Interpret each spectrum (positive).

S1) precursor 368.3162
81.0701 (I=202)[C6H9+] 85.1014 (I=189)[C6H13+] 93.0699 (I=167)[C7H9+] 95.0492 (I=150)[C6H7O+]
95.0856 (I=295)[C7H11+] 107.0856 (I=186)[C8H11+] 109.1015 (I=144)[C8H13+] 119.0857 (I=93)[C9H11+]
121.1014 (I=162)[C9H13+] 135.1168 (I=98)[C10H15+] 327.0784 (I=441) 333.2793 (I=1000)[C22H37O2+ (loss of H2O + NH3)]
350.3074 (I=207) 351.2897 (I=548)[C22H39O3+ (loss of NH3)]
What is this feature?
C22H42NO3+; most likely C22H38O3 as [M+NH4]+. No structure assigned. (p = 0.96). Retention 614 s.
Ranked candidates for C22H38O3 [M+NH4]+: 3,4-Dimethyl-5-pentyl-2-furanundecanoic acid, CCCCCc1oc(CCCCCCCCCCC(=O)O)c(C)c1C (0.11); 11-(5-hexyl-4-methylfuran-2-yl)undecanoic acid, CCCCCCc1oc(CCCCCCCCCCC(=O)O)cc1C (0.03); not listed (0.86)

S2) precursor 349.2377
93.0700 (I=303)[C7H9+] 95.0856 (I=285)[C7H11+] 107.0856 (I=275)[C8H11+] 119.0857 (I=363)[C9H11+]
131.0857 (I=318)[C10H11+] 133.1014 (I=370)[C10H13+] 145.1012 (I=402)[C11H13+] 159.1170 (I=393)[C12H15+]
173.1327 (I=464)[C13H17+] 215.1798 (I=1000)[C16H23+] 229.1953 (I=558)[C17H25+] 239.1796 (I=562)[C18H23+]
257.1903 (I=897)[C18H25O+ (loss of C3H8O3)] 349.2379 (I=461)[precursor]
What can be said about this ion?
Ion formula C21H33O4+; adduct and structure open. (p = 1.00). Retention 586 s.

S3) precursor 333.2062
95.0856 (I=309)[C7H11+] 107.0856 (I=338)[C8H11+] 109.1014 (I=279)[C8H13+] 119.0859 (I=249)[C9H11+]
121.1012 (I=254)[C9H13+] 133.1017 (I=259)[C10H13+] 135.1171 (I=305)[C10H15+] 145.1015 (I=261)[C11H13+]
159.1168 (I=252)[C12H15+] 171.1170 (I=233)[C13H15+] 287.2008 (I=338)[C19H27O2+ (loss of CH2O2)] 297.1851 (I=251)[C20H25O2+ (loss of 2 H2O)]
315.1960 (I=888)[C20H27O3+ (loss of H2O)] 333.2054 (I=1000)[precursor]
What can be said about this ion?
Ion formula C20H29O4+; adduct and structure open. (p = 1.00). Retention 582 s.

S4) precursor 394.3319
81.0703 (I=27)[C6H9+] 88.0758 (I=24)[C4H10NO+] 98.0965 (I=184)[C6H12N+] 112.1124 (I=27)[C7H14N+]
114.0913 (I=29)[C6H12NO+] 116.1071 (I=69)[C6H14NO+] 138.1274 (I=24)[C9H16N+] 156.1385 (I=184)[C9H18NO+]
174.1492 (I=381)[C9H20NO2+] 331.2280 (I=19) 353.1719 (I=19) 376.3217 (I=204)[C24H42NO2+ (loss of H2O)]
377.2330 (I=23) 394.3322 (I=1000)[precursor]
Which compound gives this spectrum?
C24H44NO3+; most likely C24H43NO3 as [M+H]+. No structure assigned. (p = 0.89). Retention 589 s.

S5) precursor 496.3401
86.0966 (I=130)[C5H12N+] 95.0856 (I=13) 104.1071 (I=146)[C5H14NO+] 124.9999 (I=58)[C2H6O4P+]
184.0736 (I=1000)[C5H15NO4P+] 299.2584 (I=15) 478.3291 (I=24)
Identity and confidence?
[M+H]+ of LPC 16:0, C24H50NO7P (rule-based lipid annotation). Retention 611 s.

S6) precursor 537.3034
95.0856 (I=35)[C7H11+] 107.0858 (I=35)[C8H11+] 159.1170 (I=36)[C12H15+] 303.1934 (I=84)[C17H28NaO3+]
321.2045 (I=63)[C17H30NaO4+] 393.1897 (I=49)[C19H30NaO7+] 411.1999 (I=29)[C19H32NaO8+] 429.2626 (I=138)
447.2723 (I=42)[C24H40NaO6+ (loss of C3H6O3)] 483.3645 (I=96) 501.3773 (I=211) 519.2932 (I=474)[C27H44NaO8+ (loss of H2O)]
519.3867 (I=120) 537.3018 (I=1000)[precursor]
Annotation?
C27H46NaO9+; most likely C27H46O9 as [M+Na]+. No structure assigned. (p = 0.96). Retention 580 s.

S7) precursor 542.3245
86.0966 (I=222)[C5H12N+] 104.1070 (I=812)[C5H14NO+] 124.9999 (I=97)[C2H6O4P+] 184.0734 (I=1000)[C5H15NO4P+]
524.3139 (I=62)[C28H47NO6P+ (loss of H2O)] 542.3246 (I=126)[precursor]
What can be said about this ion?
Fragments are those of a lysophosphatidylcholine. Mass fits LPC 20:5, C28H48NO7P, as [M+H]+. Retention 588 s.

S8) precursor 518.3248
81.0701 (I=11) 86.0966 (I=162)[C5H12N+] 95.0855 (I=11) 104.1071 (I=513)[C5H14NO+]
107.0856 (I=11) 124.9999 (I=69)[C2H6O4P+] 184.0735 (I=1000)[C5H15NO4P+] 500.3142 (I=55)[C26H47NO6P+ (loss of H2O)]
518.3259 (I=99)[precursor]
Best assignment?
Lipid: LPC 18:3 (C26H48NO7P, [M+H]+). Retention 587 s.

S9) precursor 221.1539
105.0700 (I=57)[C8H9+] 119.0857 (I=102)[C9H11+] 121.1011 (I=49)[C9H13+] 133.1013 (I=142)[C10H13+ (loss of C4H8O2)]
137.0602 (I=50)[C8H9O2+ (loss of C6H12)] 147.0805 (I=46)[C10H11O+ (loss of C4H10O)] 147.1172 (I=58)[C11H15+ (loss of C3H6O2)] 151.0756 (I=81)[C9H11O2+ (loss of C5H10)]
161.0962 (I=64)[C11H13O+ (loss of C3H8O)] 161.1327 (I=331)[C12H17+ (loss of C2H4O2)] 175.1123 (I=53)[C12H15O+ (loss of C2H6O)] 175.1479 (I=60)[C13H19+ (loss of CH2O2)]
203.1428 (I=72)[C14H19O+ (loss of H2O)] 221.1539 (I=1000)[precursor]
What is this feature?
Ion formula C14H21O2+; adduct and structure open. (p = 1.00). Retention 579 s.

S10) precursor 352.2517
81.0701 (I=167)[C6H9+] 83.0857 (I=64)[C6H11+] 95.0856 (I=179)[C7H11+] 97.1013 (I=56)[C7H13+]
105.9958 (I=104)[C2H4NO2S+] 109.1013 (I=140)[C8H13+] 123.1170 (I=60)[C9H15+] 124.0064 (I=656)[C2H6NO3S+]
137.1324 (I=25) 252.2690 (I=140)[C17H34N+ (loss of H4O4S)] 260.2094 (I=29) 317.2111 (I=37)
334.2415 (I=1000)[C17H36NO3S+ (loss of H2O)] 352.2529 (I=262)[precursor]
What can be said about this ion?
C17H38NO4S+; most likely C17H37NO4S as [M+H]+. No structure assigned. Likely class: Organic sulfonic acids and derivatives. (p = 0.98). Retention 588 s.
Ranked candidates for C17H37NO4S [M+H]+: Capnine, CC(C)CCCCCCCCCCCC(O)C(N)CS(=O)(=O)O (0.30); CCCCCCCCCCCCCCC(O)C(N)CS(=O)(=O)O (in silico) (0.08); not listed (0.62)

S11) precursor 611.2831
93.0698 (I=28)[C7H9+] 107.0853 (I=34)[C8H11+] 119.0858 (I=20)[C9H11+] 121.1011 (I=25)[C9H13+]
149.0955 (I=22)[C10H13O+] 157.1011 (I=20)[C12H13+] 421.1998 (I=119) 458.9224 (I=21)
491.2369 (I=21) 531.2728 (I=295)[C31H40NaO6+ (loss of CH4O4)] 535.2673 (I=22)[C30H40NaO7+ (loss of C2H4O3)] 549.2831 (I=171)[C31H42NaO7+ (loss of CH2O3)]
593.2730 (I=348)[C32H42NaO9+ (loss of H2O)] 611.2821 (I=1000)[precursor]
Identity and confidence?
C32H44NaO10+; most likely C32H44O10 as [M+Na]+. No structure assigned. Likely class: Macrolides and analogues. (p = 0.96). Retention 584 s.

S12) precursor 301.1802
93.0702 (I=171)[C7H9+] 95.0856 (I=238)[C7H11+] 107.0856 (I=206)[C8H11+] 119.0857 (I=221)[C9H11+]
121.1017 (I=171)[C9H13+] 145.1013 (I=194)[C11H13+] 157.1013 (I=197)[C12H13+] 171.1172 (I=268)[C13H15+]
173.0964 (I=164)[C12H13O+] 185.1326 (I=195)[C14H17+] 241.1592 (I=188)[C17H21O+ (loss of C2H4O2)] 255.1756 (I=284)[C18H23O+ (loss of CH2O2)]
283.1695 (I=450)[C19H23O2+ (loss of H2O)] 301.1802 (I=1000)[precursor]
Which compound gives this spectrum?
Ion formula C19H25O3+; adduct and structure open. (p = 1.00). Retention 571 s.

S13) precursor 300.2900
81.0701 (I=75)[C6H9+] 83.0858 (I=48)[C6H11+] 93.0699 (I=52)[C7H9+] 95.0855 (I=106)[C7H11+]
100.0758 (I=66)[C5H10NO+] 104.0707 (I=223)[C4H10NO2+] 107.0859 (I=41)[C8H11+] 109.1014 (I=69)[C8H13+]
228.1958 (I=55)[C13H26NO2+ (loss of C5H12)] 252.2691 (I=111)[C17H34N+ (loss of CH4O2)] 264.2689 (I=67)[C18H34N+ (loss of 2 H2O)] 265.2166 (I=110)
282.2795 (I=795)[C18H36NO+ (loss of H2O)] 300.2908 (I=1000)[precursor]
Which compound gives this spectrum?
C18H38NO2+; most likely C18H37NO2 as [M+H]+. No structure assigned. (p = 0.85). Retention 596 s.

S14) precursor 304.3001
81.0701 (I=6) 85.1013 (I=6) 91.0543 (I=476)[C7H7+] 95.0856 (I=10)
96.0889 (I=7) 109.1013 (I=6) 212.2374 (I=272)[C14H30N+ (loss of C7H8)] 286.2463 (I=17)
304.3001 (I=1000)[precursor]
What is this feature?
Ion formula C21H38N+; adduct and structure open. Likely class: Benzene and substituted derivatives. (p = 1.00). Retention 605 s.

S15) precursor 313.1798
83.0494 (I=100)[C5H7O+] 95.0856 (I=118)[C7H11+] 105.0699 (I=100)[C8H9+] 119.0855 (I=99)[C9H11+]
157.1006 (I=95)[C12H13+] 169.1011 (I=212)[C13H13+] 183.1175 (I=111)[C14H15+] 185.1322 (I=87)[C14H17+]
211.1124 (I=154)[C15H15O+] 229.1226 (I=249)[C15H17O2+ (loss of C5H8O)] 253.1591 (I=245)[C18H21O+ (loss of C2H4O2)] 267.1745 (I=96)[C19H23O+ (loss of CH2O2)]
295.1691 (I=152)[C20H23O2+ (loss of H2O)] 313.1784 (I=1000)[precursor]
Annotation?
Ion formula C20H25O3+; adduct and structure open. (p = 1.00). Retention 570 s.

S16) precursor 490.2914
81.0702 (I=24) 86.0966 (I=131)[C5H12N+] 95.0856 (I=22) 104.1071 (I=1000)[C5H14NO+]
107.0858 (I=14) 109.1013 (I=25) 146.9820 (I=179)[C2H5NaO4P+] 285.2424 (I=132)[C17H33O3+]
387.1915 (I=15)[C17H33NaO6P+] 403.2457 (I=39) 418.1388 (I=32) 431.2175 (I=608)[C19H37NaO7P+ (loss of C3H9N)]
454.1159 (I=29) 490.2913 (I=172)[precursor]
What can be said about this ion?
[M+Na]+ of LPC 14:0, C22H46NO7P; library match, given at the level the spectrum supports. (lysophosphatidylcholine). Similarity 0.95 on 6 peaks. Retention 582 s.

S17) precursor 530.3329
81.0701 (I=563)[C6H9+] 93.0700 (I=511)[C7H9+] 95.0856 (I=572)[C7H11+] 105.0700 (I=651)[C8H9+]
119.0857 (I=646)[C9H11+] 121.1012 (I=607)[C9H13+] 133.1013 (I=679)[C10H13+] 147.1169 (I=667)[C11H15+]
161.1326 (I=972)[C12H17+] 171.1170 (I=485)[C13H15+] 175.1482 (I=670)[C13H19+] 241.1953 (I=1000)[C18H25+]
259.2060 (I=912)[C18H27O+] 432.2254 (I=744)
Which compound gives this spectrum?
C27H48NO9+; most likely C27H44O9 as [M+NH4]+. No structure assigned. (p = 0.97). Retention 588 s.

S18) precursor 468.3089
86.0965 (I=194)[C5H12N+] 104.1070 (I=832)[C5H14NO+] 124.9999 (I=77)[C2H6O4P+] 184.0734 (I=1000)[C5H15NO4P+]
258.1101 (I=11) 285.2426 (I=34) 450.2979 (I=79)[C22H45NO6P+ (loss of H2O)] 468.3087 (I=157)[precursor]
Which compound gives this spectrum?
lysophosphatidylcholine; LPC 14:0; C22H46NO7P; [M+H]+. Retention 583 s.

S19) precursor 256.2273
81.0701 (I=725)[C6H9+] 83.0857 (I=513)[C6H11+] 95.0856 (I=1000)[C7H11+] 97.1013 (I=693)[C7H13+]
109.1013 (I=507)[C8H13+] 111.1169 (I=280)[C8H15+] 121.1013 (I=415)[C9H13+] 123.1169 (I=274)[C9H15+]
133.1013 (I=248)[C10H13+] 139.1119 (I=183)[C9H15O+] 147.1169 (I=250) 203.1797 (I=542)[C15H23+ (loss of 2 H2O + NH3)]
221.1902 (I=336)[C15H25O+ (loss of H2O + NH3)] 256.2274 (I=250)[precursor]
What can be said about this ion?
Ion formula C15H30NO2+; adduct and structure open. (p = 0.99). Retention 611 s.

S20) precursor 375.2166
81.0702 (I=129)[C6H9+] 93.0701 (I=163)[C7H9+] 95.0856 (I=154)[C7H11+] 107.0859 (I=175)[C8H11+]
109.0652 (I=123)[C7H9O+] 119.0858 (I=133)[C9H11+] 121.0650 (I=115)[C8H9O+] 121.1013 (I=139)[C9H13+]
157.1014 (I=134)[C12H13+] 159.1173 (I=115)[C12H15+] 301.1441 (I=130)[C18H21O4+ (loss of C4H10O)] 343.1541 (I=119)
357.2065 (I=256)[C22H29O4+ (loss of H2O)] 375.2154 (I=1000)[precursor]
Which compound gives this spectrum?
Ion formula C22H31O5+; adduct and structure open. (p = 1.00). Retention 573 s.

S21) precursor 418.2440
83.0493 (I=51)[C5H7O+] 101.0598 (I=113)[C5H9O2+] 109.1013 (I=13) 111.0442 (I=316)[C6H7O2+]
129.0547 (I=233)[C6H9O3+] 137.0962 (I=19) 147.0653 (I=86)[C6H11O4+] 165.0912 (I=27)
183.1018 (I=79)[C10H15O3+] 201.1123 (I=747)[C10H17O4+] 255.1593 (I=69)[C14H23O4+] 273.1699 (I=84)[C14H25O5+]
401.2175 (I=1000)[C20H33O8+ (loss of NH3)]
Identity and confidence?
Ion formula C20H36NO8+; adduct and structure open. Likely class: Carboxylic acids and derivatives. (p = 1.00). Retention 585 s.

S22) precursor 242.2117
81.0701 (I=573)[C6H9+] 83.0857 (I=436)[C6H11+] 95.0856 (I=1000)[C7H11+] 97.1013 (I=645)[C7H13+]
107.0857 (I=187)[C8H11+] 109.1013 (I=645)[C8H13+] 111.1169 (I=167)[C8H15+] 121.1013 (I=192)[C9H13+]
123.1169 (I=371)[C9H15+] 133.1013 (I=321)[C10H13+] 147.1170 (I=190)[C11H15+ (loss of C3H13NO2)] 189.1640 (I=762)[C14H21+ (loss of 2 H2O + NH3)]
207.1746 (I=314)[C14H23O+ (loss of H2O + NH3)] 242.2120 (I=205)[precursor]
What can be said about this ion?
Ion formula C14H28NO2+; adduct and structure open. (p = 1.00). Retention 591 s.

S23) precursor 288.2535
81.0701 (I=11)[C6H9+] 85.1014 (I=17)[C6H13+] 88.0759 (I=513)[C4H10NO+] 95.0858 (I=27)[C7H11+]
106.0864 (I=1000)[C4H12NO2+] 109.1013 (I=13)[C8H13+] 227.2010 (I=220)[C14H27O2+ (loss of C2H7NO)] 227.2234 (I=11)
240.2703 (I=13) 270.2449 (I=28) 270.2778 (I=23) 288.2532 (I=138)[precursor]
Identity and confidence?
C16H33NO3, seen as [M+H]+. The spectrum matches Lauryl diethanolamide, CCCCCCCCCCCC(=O)N(CCO)CCO (MSI level 2). Branching and double-bond position are not determined by this spectrum. Class: Fatty Acyls. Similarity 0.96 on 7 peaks. Retention 584 s.

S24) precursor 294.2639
81.0701 (I=17) 85.1014 (I=196)[C6H13+] 87.0443 (I=43)[C4H7O2+] 89.0599 (I=1000)
95.0856 (I=17) 107.0703 (I=64)[C4H11O3+] 107.0856 (I=18) 115.1119 (I=24)
127.1484 (I=17) 133.0860 (I=262) 151.0967 (I=654)[C6H15O4+] 173.1538 (I=18)
215.2011 (I=27) 277.2383 (I=240)[C15H33O4+ (loss of NH3)]
Identity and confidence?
C15H36NO4+; most likely C15H32O4 as [M+NH4]+. No structure assigned. Likely class: Organooxygen compounds. (p = 0.99). Retention 603 s.
Ranked candidates for C15H32O4 [M+NH4]+: 2-[2-(2-nonoxyethoxy)ethoxy]ethanol, CCCCCCCCCOCCOCCOCCO (0.45); 2-[2-[2-(7-methyloctoxy)ethoxy]ethoxy]ethanol, CC(C)CCCCCCOCCOCCOCCO (0.04); not listed (0.51)

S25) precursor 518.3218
83.0858 (I=11)[C6H11+] 85.1015 (I=11)[C6H13+] 86.0966 (I=138)[C5H12N+] 93.0700 (I=10)
95.0857 (I=17)[C7H11+] 104.1071 (I=1000)[C5H14NO+] 121.0645 (I=11) 146.9819 (I=171)[C2H5NaO4P+]
161.0959 (I=17) 313.2739 (I=116)[C19H37O3+] 415.2242 (I=13) 459.2486 (I=584)[C21H41NaO7P+ (loss of C3H9N)]
518.3225 (I=145)[precursor]
Which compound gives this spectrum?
C24H50NO7P, seen as [M+Na]+: LPC 16:0. Compound class: lysophosphatidylcholine. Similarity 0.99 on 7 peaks. Retention 616 s.

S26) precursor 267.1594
95.0857 (I=140)[C7H11+] 105.0703 (I=136)[C8H9+] 123.0805 (I=290)[C8H11O+] 135.0806 (I=219)[C9H11O+]
137.0601 (I=119)[C8H9O2+] 147.1169 (I=137)[C11H15+] 165.0912 (I=1000)[C10H13O2+] 193.0861 (I=160)[C11H13O3+ (loss of C4H10O)]
193.1227 (I=127)[C12H17O2+ (loss of C3H6O2)] 207.1381 (I=150)[C13H19O2+ (loss of C2H4O2)] 211.0967 (I=453)[C11H15O4+ (loss of C4H8)] 221.1534 (I=147)[C14H21O2+ (loss of CH2O2)]
235.1333 (I=637)[C14H19O3+ (loss of CH4O)] 267.1581 (I=559)[precursor]
Annotation?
C15H23O4+; most likely C15H22O4 as [M+H]+. No structure assigned. (p = 0.90). Retention 573 s.

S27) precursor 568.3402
81.0337 (I=12) 86.0966 (I=179)[C5H12N+] 93.0702 (I=11) 95.0856 (I=18)
104.1071 (I=532)[C5H14NO+] 107.0863 (I=13) 109.0285 (I=26) 109.1014 (I=18)
125.0001 (I=71)[C2H6O4P+] 127.0391 (I=14) 184.0735 (I=1000)[C5H15NO4P+] 465.2979 (I=145)[C23H46O7P+]
550.3301 (I=46)[C30H49NO6P+ (loss of H2O)] 568.3418 (I=99)[precursor]
Best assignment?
Level 3: LPC 22:6 | C30H50NO7P | [M+H]+. Retention 604 s.

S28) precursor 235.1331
95.0856 (I=104)[C7H11+] 105.0701 (I=105)[C8H9+] 119.0858 (I=114)[C9H11+] 133.1014 (I=132)[C10H13+]
147.1171 (I=130)[C11H15+ (loss of C3H4O3)] 175.0755 (I=122)[C11H11O2+ (loss of C3H8O)] 175.1118 (I=167)[C12H15O+ (loss of C2H4O2)] 175.1482 (I=94)
179.0707 (I=119)[C10H11O3+ (loss of C4H8)] 179.1070 (I=92)[C11H15O2+ (loss of C3H4O)] 189.1639 (I=104) 217.1228 (I=1000)[C14H17O2+ (loss of H2O)]
217.1586 (I=85) 235.1333 (I=450)[precursor]
Identity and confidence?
Ion formula C14H19O3+; adduct and structure open. (p = 1.00). Retention 612 s.

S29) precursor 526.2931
79.0545 (I=184)[C6H7+] 81.0701 (I=144)[C6H9+] 91.0543 (I=224)[C7H7+] 93.0700 (I=206)[C7H9+]
95.0856 (I=122)[C7H11+] 105.0700 (I=136)[C8H9+] 107.0856 (I=101)[C8H11+] 117.0699 (I=90)[C9H9+]
119.0856 (I=127)[C9H11+] 121.1012 (I=58)[C9H13+] 131.0856 (I=111)[C10H11+] 133.1013 (I=73)[C10H13+]
145.1013 (I=75)[C11H13+] 385.2742 (I=1000)[C25H37O3+]
Best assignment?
Level 3: LPE 22:6 | C27H44NO7P | [M+H]+. Retention 595 s.

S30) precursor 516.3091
81.0702 (I=10) 86.0966 (I=222)[C5H12N+] 104.1071 (I=820)[C5H14NO+] 125.0000 (I=95)[C2H6O4P+]
184.0736 (I=1000)[C5H15NO4P+] 498.2988 (I=57)[C26H45NO6P+ (loss of H2O)] 516.3091 (I=117)[precursor]
What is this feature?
[M+H]+ of LPC 18:4, C26H46NO7P (rule-based lipid annotation). The chain is known only by its carbons and double bonds. Retention 572 s.

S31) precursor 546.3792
79.0544 (I=28)[C6H7+] 86.0966 (I=27) 91.0544 (I=29)[C7H7+] 93.0699 (I=48)[C7H9+]
95.0856 (I=28)[C7H11+] 100.1122 (I=50)[C6H14N+] 104.1072 (I=116) 105.0700 (I=29)[C8H9+]
144.1022 (I=84)[C7H14NO2+] 162.1128 (I=28)[C7H16NO3+] 184.0734 (I=206) 236.1496 (I=539)[C10H22NO5+]
528.3704 (I=91)[C32H50NO5+ (loss of H2O)] 546.3796 (I=1000)[precursor]
What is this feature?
Lipid: LDGTS 22:6 (C32H51NO6, [M+H]+). Double-bond position and branching are not determined. Retention 612 s.

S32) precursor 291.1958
81.0702 (I=162)[C6H9+] 107.0857 (I=156)[C8H11+] 119.0857 (I=163)[C9H11+] 133.1010 (I=138)[C10H13+]
145.1013 (I=182)[C11H13+] 159.1170 (I=193)[C12H15+] 171.1169 (I=184)[C13H15+] 187.1483 (I=239)[C14H19+]
203.1062 (I=139)[C13H15O2+ (loss of C5H12O)] 215.1433 (I=157)[C15H19O+ (loss of C3H8O2)] 227.1797 (I=176)[C17H23+ (loss of CH2O2 + H2O)] 245.1904 (I=188)[C17H25O+ (loss of CH2O2)]
273.1852 (I=582)[C18H25O2+ (loss of H2O)] 291.1961 (I=1000)[precursor]
Which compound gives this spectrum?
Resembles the [M+H]+ spectrum of parthenolide (C=C1C(=O)OC2C1CCC(C)=CCCC1(C)OC21, m/z 249.1485); the precursor differs by +C3H6. That gives C18H26O3 ([M+H]+). The formula is firmer than the structure. Retention 575 s.

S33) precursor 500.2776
79.0545 (I=285)[C6H7+] 81.0701 (I=249)[C6H9+] 91.0544 (I=354)[C7H7+] 93.0700 (I=335)[C7H9+]
95.0856 (I=265)[C7H11+] 105.0701 (I=200)[C8H9+] 107.0857 (I=199)[C8H11+] 117.0700 (I=165)[C9H9+]
119.0857 (I=250)[C9H11+] 129.0547 (I=151)[C6H9O3+] 131.0858 (I=275)[C10H11+] 133.1012 (I=173)[C10H13+]
145.1014 (I=172)[C11H13+] 359.2585 (I=1000)[C23H35O3+]
Which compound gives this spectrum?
Level 3: LPE 20:5 | C25H42NO7P | [M+H]+. Retention 581 s.

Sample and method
Source given for the study: environmental samples
Acquired on: Q Exactive
Run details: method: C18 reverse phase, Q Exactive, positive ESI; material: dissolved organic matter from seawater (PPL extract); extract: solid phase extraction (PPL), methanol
Project: Lab ETNP 2017 and 2018
